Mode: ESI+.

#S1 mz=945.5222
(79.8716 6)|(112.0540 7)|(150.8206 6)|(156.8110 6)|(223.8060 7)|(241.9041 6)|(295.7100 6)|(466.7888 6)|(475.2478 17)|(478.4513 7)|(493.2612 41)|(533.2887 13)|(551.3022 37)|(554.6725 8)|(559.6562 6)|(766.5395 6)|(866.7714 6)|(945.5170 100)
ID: No confident match or formula. Retention time: 320 s.

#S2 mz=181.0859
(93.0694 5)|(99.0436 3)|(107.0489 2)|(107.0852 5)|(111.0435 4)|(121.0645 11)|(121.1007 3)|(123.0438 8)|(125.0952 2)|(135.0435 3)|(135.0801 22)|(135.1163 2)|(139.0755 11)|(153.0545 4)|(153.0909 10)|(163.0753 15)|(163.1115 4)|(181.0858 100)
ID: The ion is C10H13O3+. Retention time: 136 s.
Assigned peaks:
- 93.0694: C7H9+ (loss of C3H4O3)
- 99.0436: C5H7O2+ (loss of C5H6O)
- 107.0489: C7H7O+ (loss of C3H6O2)
- 107.0852: C8H11+ (loss of C2H2O3)
- 111.0435: C6H7O2+ (loss of C4H6O)
- 121.0645: C8H9O+ (loss of C2H4O2)
- 123.0438: C7H7O2+ (loss of C3H6O)
- 125.0952: C8H13O+ (loss of C2O2)
- 135.0435: C8H7O2+ (loss of C2H6O)
- 135.0801: C9H11O+ (loss of CH2O2)
- 139.0755: C8H11O2+ (loss of C2H2O)
- 153.0545: C8H9O3+ (loss of C2H4)
- 153.0909: C9H13O2+ (loss of CO)
- 163.0753: C10H11O2+ (loss of H2O)
- 181.0858: C10H13O3+ precursor

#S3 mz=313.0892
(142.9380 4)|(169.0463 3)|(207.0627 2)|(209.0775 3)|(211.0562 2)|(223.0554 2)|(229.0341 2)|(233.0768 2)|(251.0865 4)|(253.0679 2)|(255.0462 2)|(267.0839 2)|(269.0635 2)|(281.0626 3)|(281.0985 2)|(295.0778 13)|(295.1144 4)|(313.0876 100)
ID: Likely formula C12H18O8 ([M+Na]+, ion C12H18NaO8+). Retention time: 141 s.
Assigned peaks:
- 169.0463: C6H10NaO4+
- 207.0627: C9H12NaO4+
- 209.0775: C9H14NaO4+
- 211.0562: C8H12NaO5+
- 229.0341: C9H9O7+ (loss of C3H9NaO)
- 233.0768: C11H14NaO4+ (loss of CH4O4)
- 253.0679: C10H14NaO6+ (loss of C2H4O2)
- 255.0462: C9H12NaO7+ (loss of C3H6O)
- 267.0839: C11H16NaO6+ (loss of CH2O2)
- 281.0626: C11H14NaO7+ (loss of CH4O)
- 295.0778: C12H16NaO7+ (loss of H2O)
- 313.0876: C12H18NaO8+ precursor

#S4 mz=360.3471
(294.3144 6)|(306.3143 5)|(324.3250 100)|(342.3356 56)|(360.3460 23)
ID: Likely formula C21H45NO3 ([M+H]+, ion C21H46NO3+). Retention time: 332 s.
Assigned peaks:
- 294.3144: C20H40N+ (loss of CH6O3)
- 306.3143: C21H40N+ (loss of 3 H2O)
- 324.3250: C21H42NO+ (loss of 2 H2O)
- 342.3356: C21H44NO2+ (loss of H2O)
- 360.3460: C21H46NO3+ precursor

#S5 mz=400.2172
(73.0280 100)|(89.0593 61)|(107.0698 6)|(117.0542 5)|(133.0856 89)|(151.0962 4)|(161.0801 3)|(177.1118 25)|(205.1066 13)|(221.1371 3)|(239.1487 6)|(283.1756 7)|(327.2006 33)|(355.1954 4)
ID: Best ion formula, uncertain: C16H34NO10+. Retention time: 261 s.
Assigned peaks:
- 73.0280: C3H5O2+
- 89.0593: C4H9O2+
- 107.0698: C4H11O3+
- 117.0542: C5H9O3+
- 133.0856: C6H13O3+
- 177.1118: C8H17O4+
- 205.1066: C9H17O5+
- 239.1487: C10H23O6+
- 327.2006: C14H31O8+ (loss of C2H3NO2)
Chance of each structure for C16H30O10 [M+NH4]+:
- O=C(O)CCOCCOCCOCCOCCOCCOCCC(=O)O, p=0.38
- O=COCCOCCOCCOCCOCCOCCOCCOC=O (in silico), p=0.03
- none of these, p=0.59

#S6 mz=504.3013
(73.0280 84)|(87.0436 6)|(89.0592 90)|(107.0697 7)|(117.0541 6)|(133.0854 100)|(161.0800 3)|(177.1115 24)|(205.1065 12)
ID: Likely formula C21H42O12 ([M+NH4]+, ion C21H46NO12+). Retention time: 254 s.
Assigned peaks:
- 73.0280: C3H5O2+
- 87.0436: C4H7O2+
- 89.0592: C4H9O2+
- 107.0697: C4H11O3+
- 117.0541: C5H9O3+
- 133.0854: C6H13O3+
- 177.1115: C8H17O4+
- 205.1065: C9H17O5+

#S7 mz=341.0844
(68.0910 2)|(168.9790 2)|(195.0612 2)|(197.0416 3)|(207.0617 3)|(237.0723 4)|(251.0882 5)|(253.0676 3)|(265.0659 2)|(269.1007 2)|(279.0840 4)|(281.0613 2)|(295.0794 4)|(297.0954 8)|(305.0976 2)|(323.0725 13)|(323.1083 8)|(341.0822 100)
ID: Likely formula C13H18O9 ([M+Na]+, ion C13H18NaO9+). Retention time: 137 s.
Assigned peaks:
- 195.0612: C8H12NaO4+
- 197.0416: C7H10NaO5+
- 207.0617: C9H12NaO4+
- 237.0723: C10H14NaO5+
- 251.0882: C11H16NaO5+ (loss of C2H2O4)
- 253.0676: C10H14NaO6+ (loss of C3H4O3)
- 279.0840: C12H16NaO6+ (loss of CH2O3)
- 281.0613: C11H14NaO7+ (loss of C2H4O2)
- 323.0725: C13H16NaO8+ (loss of H2O)
- 341.0822: C13H18NaO9+ precursor

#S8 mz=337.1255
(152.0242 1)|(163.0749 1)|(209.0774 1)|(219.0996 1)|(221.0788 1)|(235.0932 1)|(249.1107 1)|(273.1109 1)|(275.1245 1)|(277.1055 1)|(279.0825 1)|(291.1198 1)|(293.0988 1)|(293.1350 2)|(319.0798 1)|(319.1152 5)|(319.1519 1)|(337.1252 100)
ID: Likely formula C15H22O7 ([M+Na]+, ion C15H22NaO7+). Retention time: 224 s.
Assigned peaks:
- 163.0749: C10H11O2+
- 209.0774: C9H14NaO4+
- 235.0932: C11H16NaO4+
- 249.1107: C14H17O4+ (loss of CH5NaO3)
- 275.1245: C14H20NaO4+ (loss of CH2O3)
- 277.1055: C15H17O5+ (loss of H5NaO2)
- 279.0825: C12H16NaO6+ (loss of C3H6O)
- 291.1198: C14H20NaO5+ (loss of CH2O2)
- 293.0988: C13H18NaO6+ (loss of C2H4O)
- 293.1350: C14H22NaO5+ (loss of CO2)
- 319.1152: C15H20NaO6+ (loss of H2O)
- 337.1252: C15H22NaO7+ precursor

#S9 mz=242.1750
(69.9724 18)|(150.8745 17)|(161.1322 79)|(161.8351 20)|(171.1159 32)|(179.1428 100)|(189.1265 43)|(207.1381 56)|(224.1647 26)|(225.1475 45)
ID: The ion is C13H24NO3+. Retention time: 334 s.
Assigned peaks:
- 161.1322: C12H17+ (loss of CH7NO3)
- 171.1159: C13H15+ (loss of H9NO3)
- 179.1428: C12H19O+ (loss of CH5NO2)
- 189.1265: C13H17O+ (loss of 2 H2O + NH3)
- 207.1381: C13H19O2+ (loss of H2O + NH3)
- 224.1647: C13H22NO2+ (loss of H2O)
- 225.1475: C13H21O3+ (loss of NH3)

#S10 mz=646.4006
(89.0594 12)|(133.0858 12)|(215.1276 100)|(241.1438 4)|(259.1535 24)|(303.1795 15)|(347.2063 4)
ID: Likely formula C29H56O14 ([M+NH4]+, ion C29H60NO14+). Retention time: 366 s.
Assigned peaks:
- 89.0594: C4H9O2+
- 133.0858: C6H13O3+
- 215.1276: C11H19O4+
- 259.1535: C13H23O5+
- 303.1795: C15H27O6+
- 347.2063: C17H31O7+
Chance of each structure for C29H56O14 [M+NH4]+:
- O=C(O)CCCCCCCC(=O)OCCOCCOCCOCCOCCOCCOCCOCCOCCOCCO (in silico), p=0.16
- none of these, p=0.84

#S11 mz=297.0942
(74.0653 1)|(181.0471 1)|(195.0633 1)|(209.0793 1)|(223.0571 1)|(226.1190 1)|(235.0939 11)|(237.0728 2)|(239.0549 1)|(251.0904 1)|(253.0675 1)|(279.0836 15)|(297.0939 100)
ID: Likely formula C12H18O7 ([M+Na]+, ion C12H18NaO7+). Retention time: 140 s.
Assigned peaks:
- 181.0471: C7H10NaO4+
- 209.0793: C11H13O4+ (loss of CH5NaO3)
- 223.0571: C9H12NaO5+ (loss of C3H6O2)
- 235.0939: C11H16NaO4+ (loss of CH2O3)
- 237.0728: C10H14NaO5+ (loss of C2H4O2)
- 253.0675: C10H14NaO6+ (loss of C2H4O)
- 279.0836: C12H16NaO6+ (loss of H2O)
- 297.0939: C12H18NaO7+ precursor

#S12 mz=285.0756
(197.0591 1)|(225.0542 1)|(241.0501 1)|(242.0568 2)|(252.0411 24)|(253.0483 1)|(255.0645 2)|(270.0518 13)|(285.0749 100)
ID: Likely formula C16H12O5 ([M+H]+, ion C16H13O5+). Retention time: 334 s.
Assigned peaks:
- 225.0542: C14H9O3+ (loss of C2H4O2)
- 252.0411: C15H8O4+•
- 255.0645: C15H11O4+ (loss of CH2O)
- 270.0518: C15H10O5+•
- 285.0749: C16H13O5+ precursor

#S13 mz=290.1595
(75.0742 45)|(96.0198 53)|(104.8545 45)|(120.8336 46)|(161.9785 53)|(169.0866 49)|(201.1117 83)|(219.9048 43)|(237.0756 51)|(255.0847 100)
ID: No annotation. Retention time: 168 s.

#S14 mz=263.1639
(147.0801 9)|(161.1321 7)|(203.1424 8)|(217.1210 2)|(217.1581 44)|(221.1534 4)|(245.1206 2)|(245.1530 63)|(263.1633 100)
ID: Level 3: related to the [M+H]+ ion of Terrecyclic Acid, C=C1C(=O)CC2C3CCC(C(=O)O)C12CC3(C)C, with +CH2 (+14.0157 Da). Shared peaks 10, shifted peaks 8. So [M+H]+ of C16H22O3. Reads as one more CH2 (methylated form or homolog). The formula is firmer than the structure. Retention time: 313 s.
Assigned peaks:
- 147.0801: C10H11O+
- 161.1321: C12H17+
- 203.1424: C14H19O+ (loss of C2H4O2)
- 217.1581: C15H21O+ (loss of CH2O2)
- 221.1534: C14H21O2+ (loss of C2H2O)
- 245.1530: C16H21O2+ (loss of H2O)
- 263.1633: C16H23O3+ precursor

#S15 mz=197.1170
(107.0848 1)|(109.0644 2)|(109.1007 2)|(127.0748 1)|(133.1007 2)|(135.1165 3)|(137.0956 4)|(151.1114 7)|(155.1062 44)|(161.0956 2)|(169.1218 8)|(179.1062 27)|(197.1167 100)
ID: The ion is C11H17O3+. Retention time: 285 s.
Assigned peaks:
- 109.1007: C8H13+ (loss of C3H4O3)
- 133.1007: C10H13+ (loss of CH2O2 + H2O)
- 135.1165: C10H15+ (loss of CH2O3)
- 137.0956: C9H13O+ (loss of C2H4O2)
- 151.1114: C10H15O+ (loss of CH2O2)
- 155.1062: C9H15O2+ (loss of C2H2O)
- 161.0956: C11H13O+ (loss of 2 H2O)
- 169.1218: C10H17O2+ (loss of CO)
- 179.1062: C11H15O2+ (loss of H2O)
- 197.1167: C11H17O3+ precursor

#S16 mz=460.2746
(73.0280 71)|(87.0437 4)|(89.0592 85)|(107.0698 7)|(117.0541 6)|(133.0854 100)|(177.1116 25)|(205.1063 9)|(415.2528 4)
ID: Likely formula C19H38O11 ([M+NH4]+, ion C19H42NO11+). Retention time: 243 s.
Assigned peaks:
- 73.0280: C3H5O2+
- 89.0592: C4H9O2+
- 107.0698: C4H11O3+
- 117.0541: C5H9O3+
- 133.0854: C6H13O3+
- 177.1116: C8H17O4+
- 205.1063: C9H17O5+
- 415.2528: C18H39O10+ (loss of CH3NO)
Chance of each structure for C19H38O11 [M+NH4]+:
- O=COCCOCCOCCOCCOCCOCCOCCOCCOCCO (in silico), p=0.21
- none of these, p=0.79

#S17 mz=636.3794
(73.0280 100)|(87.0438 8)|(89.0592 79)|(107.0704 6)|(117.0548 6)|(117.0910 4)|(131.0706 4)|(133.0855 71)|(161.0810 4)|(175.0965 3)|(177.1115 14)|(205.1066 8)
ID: Likely formula C27H54O15 ([M+NH4]+, ion C27H58NO15+). Likely class: Carboxylic acids and derivatives. Retention time: 282 s.
Assigned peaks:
- 73.0280: C3H5O2+
- 87.0438: C4H7O2+
- 89.0592: C4H9O2+
- 107.0704: C4H11O3+
- 117.0548: C5H9O3+
- 133.0855: C6H13O3+
- 177.1115: C8H17O4+
- 205.1066: C9H17O5+
Chance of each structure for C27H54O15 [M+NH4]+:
- O=C(O)CCOCCOCCOCCOCCOCCOCCOCCOCCOCCOCCOCCOCCO, p=0.16
- O=COCCOCCOCCOCCOCCOCCOCCOCCOCCOCCOCCOCCOCCO (in silico), p=0.11
- COC(=O)COCCOCCOCCOCCOCCOCCOCCOCCOCCOCCOCCOCCO, p=0.07
- none of these, p=0.66

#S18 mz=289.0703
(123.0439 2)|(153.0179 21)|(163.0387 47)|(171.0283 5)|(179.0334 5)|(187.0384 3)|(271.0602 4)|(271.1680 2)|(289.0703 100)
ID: [M+H]+ of Eriodictyol (C15H12O6); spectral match. O=C1CC(c2ccc(O)c(O)c2)Oc2cc(O)cc(O)c21 The spectrum does not separate it from O=C1c2cc(O)cc(O)c2OCC1c1ccc(O)c(O)c1. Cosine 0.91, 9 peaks. Retention time: 318 s.
Assigned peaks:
- 123.0439: C7H7O2+
- 153.0179: C7H5O4+
- 163.0387: C9H7O3+
- 179.0334: C9H7O4+
- 187.0384: C11H7O3+
- 271.0602: C15H11O5+ (loss of H2O)
- 289.0703: C15H13O6+ precursor

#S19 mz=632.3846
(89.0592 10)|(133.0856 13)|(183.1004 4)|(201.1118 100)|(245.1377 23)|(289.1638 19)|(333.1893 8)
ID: Likely formula C28H54O14 ([M+NH4]+, ion C28H58NO14+). Retention time: 338 s.
Assigned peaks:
- 89.0592: C4H9O2+
- 133.0856: C6H13O3+
- 201.1118: C10H17O4+
- 245.1377: C12H21O5+
- 289.1638: C14H25O6+
- 333.1893: C16H29O7+
Chance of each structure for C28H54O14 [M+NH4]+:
- O=C(CCCCCCC(=O)OCCOCCOCCOCCOCCO)OCCOCCOCCOCCOCCO (in silico), p=0.13
- O=C(O)CCCCCCC(=O)OCCOCCOCCOCCOCCOCCOCCOCCOCCOCCO (in silico), p=0.06
- none of these, p=0.81

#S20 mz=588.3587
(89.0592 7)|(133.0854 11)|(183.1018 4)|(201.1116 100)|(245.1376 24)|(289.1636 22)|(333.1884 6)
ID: Likely formula C26H50O13 ([M+NH4]+, ion C26H54NO13+). Likely class: Fatty Acyls. Retention time: 333 s.
Assigned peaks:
- 89.0592: C4H9O2+
- 133.0854: C6H13O3+
- 201.1116: C10H17O4+
- 245.1376: C12H21O5+
- 289.1636: C14H25O6+
Chance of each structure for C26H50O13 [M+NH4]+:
- O=C(CCCCCCC(=O)OCCOCCOCCOCCOCCO)OCCOCCOCCOCCO (in silico), p=0.19
- none of these, p=0.81

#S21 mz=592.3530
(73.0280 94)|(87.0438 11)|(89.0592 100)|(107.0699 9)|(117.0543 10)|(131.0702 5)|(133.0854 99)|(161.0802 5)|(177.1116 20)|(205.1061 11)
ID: Likely formula C25H50O14 ([M+NH4]+, ion C25H54NO14+). Likely class: Carboxylic acids and derivatives. Retention time: 275 s.
Assigned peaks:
- 73.0280: C3H5O2+
- 87.0438: C4H7O2+
- 89.0592: C4H9O2+
- 107.0699: C4H11O3+
- 117.0543: C5H9O3+
- 131.0702: C6H11O3+
- 133.0854: C6H13O3+
- 161.0802: C7H13O4+
- 177.1116: C8H17O4+
- 205.1061: C9H17O5+
Chance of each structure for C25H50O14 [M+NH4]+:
- O=COCCOCCOCCOCCOCCOCCOCCOCCOCCOCCOCCOCCO (in silico), p=0.19
- COC(=O)COCCOCCOCCOCCOCCOCCOCCOCCOCCOCCOCCO, p=0.05
- O=C(O)CCOCCOCCOCCOCCOCCOCCOCCOCCOCCOCCOCCO, p=0.04
- none of these, p=0.72

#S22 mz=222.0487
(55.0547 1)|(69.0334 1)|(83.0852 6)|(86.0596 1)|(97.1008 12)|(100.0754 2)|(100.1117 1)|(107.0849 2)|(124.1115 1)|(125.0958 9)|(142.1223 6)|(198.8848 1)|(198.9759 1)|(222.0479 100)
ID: Likely formula C8H16BrNO ([M+H]+, ion C8H17BrNO+). Likely class: Fatty Acyls. Retention time: 363 s.
Assigned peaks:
- 55.0547: C4H7+
- 69.0334: C4H5O+
- 83.0852: C6H11+
- 86.0596: C4H8NO+
- 97.1008: C7H13+
- 100.0754: C5H10NO+
- 100.1117: C6H14N+
- 107.0849: C8H11+
- 124.1115: C8H14N+ (loss of H3BrO)
- 142.1223: C8H16NO+ (loss of HBr)
- 222.0479: C8H17BrNO+ precursor
Chance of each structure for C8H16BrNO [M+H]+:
- 8-bromooctanamide, NC(=O)CCCCCCCBr, p=0.50
- none of these, p=0.50

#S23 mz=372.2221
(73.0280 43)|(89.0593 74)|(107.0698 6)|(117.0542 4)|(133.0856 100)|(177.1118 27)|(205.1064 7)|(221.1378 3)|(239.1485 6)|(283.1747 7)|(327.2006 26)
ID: Likely formula C15H30O9 ([M+NH4]+, ion C15H34NO9+). Likely class: Carboxylic acids and derivatives. Retention time: 215 s.
Assigned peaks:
- 73.0280: C3H5O2+
- 89.0593: C4H9O2+
- 107.0698: C4H11O3+
- 133.0856: C6H13O3+
- 177.1118: C8H17O4+
- 239.1485: C10H23O6+
- 283.1747: C12H27O7+ (loss of C3H7NO2)
- 327.2006: C14H31O8+ (loss of CH3NO)
Chance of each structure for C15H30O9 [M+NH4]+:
- O=COCCOCCOCCOCCOCCOCCOCCO (in silico), p=0.22
- O=C(O)CCOCCOCCOCCOCCOCCOCCO, p=0.05
- none of these, p=0.73

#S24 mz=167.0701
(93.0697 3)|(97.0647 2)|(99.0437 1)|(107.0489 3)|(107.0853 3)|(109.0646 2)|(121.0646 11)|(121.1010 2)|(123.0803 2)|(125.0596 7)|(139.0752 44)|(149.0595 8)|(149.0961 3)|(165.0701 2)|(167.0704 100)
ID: The ion is C9H11O3+. Retention time: 152 s.
Assigned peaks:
- 93.0697: C7H9+ (loss of C2H2O3)
- 107.0489: C7H7O+ (loss of C2H4O2)
- 109.0646: C7H9O+ (loss of C2H2O2)
- 121.0646: C8H9O+ (loss of CH2O2)
- 123.0803: C8H11O+ (loss of CO2)
- 125.0596: C7H9O2+ (loss of C2H2O)
- 139.0752: C8H11O2+ (loss of CO)
- 149.0595: C9H9O2+ (loss of H2O)
- 167.0704: C9H11O3+ precursor

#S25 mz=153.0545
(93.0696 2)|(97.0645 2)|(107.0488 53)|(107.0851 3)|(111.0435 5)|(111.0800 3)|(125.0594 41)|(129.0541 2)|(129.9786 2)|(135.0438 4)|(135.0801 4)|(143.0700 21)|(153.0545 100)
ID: The ion is C8H9O3+. Retention time: 122 s.
Assigned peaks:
- 97.0645: C6H9O+ (loss of C2O2)
- 107.0488: C7H7O+ (loss of CH2O2)
- 111.0435: C6H7O2+ (loss of C2H2O)
- 125.0594: C7H9O2+ (loss of CO)
- 135.0438: C8H7O2+ (loss of H2O)
- 153.0545: C8H9O3+ precursor

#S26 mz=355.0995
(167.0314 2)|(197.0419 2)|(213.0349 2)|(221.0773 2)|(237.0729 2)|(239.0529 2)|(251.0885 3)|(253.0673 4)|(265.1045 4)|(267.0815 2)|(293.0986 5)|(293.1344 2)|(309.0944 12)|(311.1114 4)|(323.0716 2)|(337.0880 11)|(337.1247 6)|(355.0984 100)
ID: Likely formula C14H20O9 ([M+Na]+, ion C14H20NaO9+). Retention time: 170 s.
Assigned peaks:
- 167.0314: C6H8NaO4+
- 197.0419: C7H10NaO5+
- 221.0773: C10H14NaO4+
- 237.0729: C10H14NaO5+
- 239.0529: C9H12NaO6+
- 251.0885: C11H16NaO5+
- 253.0673: C10H14NaO6+
- 265.1045: C12H18NaO5+ (loss of C2H2O4)
- 293.0986: C13H18NaO6+ (loss of CH2O3)
- 309.0944: C13H18NaO7+ (loss of CH2O2)
- 337.0880: C14H18NaO8+ (loss of H2O)
- 355.0984: C14H20NaO9+ precursor

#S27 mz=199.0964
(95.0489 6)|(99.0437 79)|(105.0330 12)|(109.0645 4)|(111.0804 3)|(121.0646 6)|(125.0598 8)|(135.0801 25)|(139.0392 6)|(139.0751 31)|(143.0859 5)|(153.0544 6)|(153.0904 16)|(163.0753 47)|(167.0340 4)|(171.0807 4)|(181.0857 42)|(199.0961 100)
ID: Likely formula C10H14O4 ([M+H]+, ion C10H15O4+). Retention time: 135 s.
Assigned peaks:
- 95.0489: C6H7O+
- 99.0437: C5H7O2+
- 105.0330: C7H5O+ (loss of C3H10O3)
- 109.0645: C7H9O+ (loss of C3H6O3)
- 111.0804: C7H11O+ (loss of C3H4O3)
- 121.0646: C8H9O+ (loss of C2H6O3)
- 125.0598: C7H9O2+ (loss of C3H6O2)
- 135.0801: C9H11O+ (loss of CH2O2 + H2O)
- 139.0392: C7H7O3+ (loss of C3H8O)
- 139.0751: C8H11O2+ (loss of C2H4O2)
- 153.0544: C8H9O3+ (loss of C2H6O)
- 153.0904: C9H13O2+ (loss of CH2O2)
- 163.0753: C10H11O2+ (loss of 2 H2O)
- 181.0857: C10H13O3+ (loss of H2O)
- 199.0961: C10H15O4+ precursor
Chance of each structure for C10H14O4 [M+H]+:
- 1-(2-methyl-5-oxooxolan-2-yl)pentane-1,4-dione, CC(=O)CCC(=O)C1(C)CCC(=O)O1, p=0.20
- none of these, p=0.80

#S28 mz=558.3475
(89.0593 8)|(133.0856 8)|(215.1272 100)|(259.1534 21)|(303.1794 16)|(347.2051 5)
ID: Likely formula C25H48O12 ([M+NH4]+, ion C25H52NO12+). Retention time: 355 s.
Assigned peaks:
- 89.0593: C4H9O2+
- 133.0856: C6H13O3+
- 215.1272: C11H19O4+
- 259.1534: C13H23O5+
- 303.1794: C15H27O6+
Chance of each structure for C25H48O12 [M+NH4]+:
- O=C(O)CCCCCCCC(=O)OCCOCCOCCOCCOCCOCCOCCOCCO (in silico), p=0.13
- O=C(CCCCCCCC(=O)OCCOCCOCCOCCO)OCCOCCOCCOCCO (in silico), p=0.09
- none of these, p=0.78

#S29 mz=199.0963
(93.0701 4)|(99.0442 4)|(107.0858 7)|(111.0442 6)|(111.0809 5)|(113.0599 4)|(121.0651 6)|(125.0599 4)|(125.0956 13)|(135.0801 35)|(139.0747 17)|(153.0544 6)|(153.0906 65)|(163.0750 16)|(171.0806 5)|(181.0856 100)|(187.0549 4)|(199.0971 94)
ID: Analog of Terrein (CC=CC1=CC(=O)C(O)C1O); mass difference +44.0262, +C2H4O. (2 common, 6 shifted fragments) Formula C10H14O4, [M+H]+. The link is tentative. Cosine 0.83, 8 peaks. Retention time: 193 s.
Assigned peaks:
- 93.0701: C7H9+
- 111.0442: C6H7O2+ (loss of C4H8O2)
- 125.0956: C8H13O+ (loss of C2H2O3)
- 135.0801: C9H11O+ (loss of CH2O2 + H2O)
- 139.0747: C8H11O2+ (loss of C2H4O2)
- 153.0906: C9H13O2+ (loss of CH2O2)
- 163.0750: C10H11O2+ (loss of 2 H2O)
- 181.0856: C10H13O3+ (loss of H2O)
- 199.0971: C10H15O4+ precursor

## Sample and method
Source given for the study: environmental samples
MS platform: LTQ Orbitrap Elite
Setting: coastal air
Method: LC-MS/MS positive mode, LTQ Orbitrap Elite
Latitude and longitude as deposited: 32.63 N, 117.14 W
Material: aerosol
Data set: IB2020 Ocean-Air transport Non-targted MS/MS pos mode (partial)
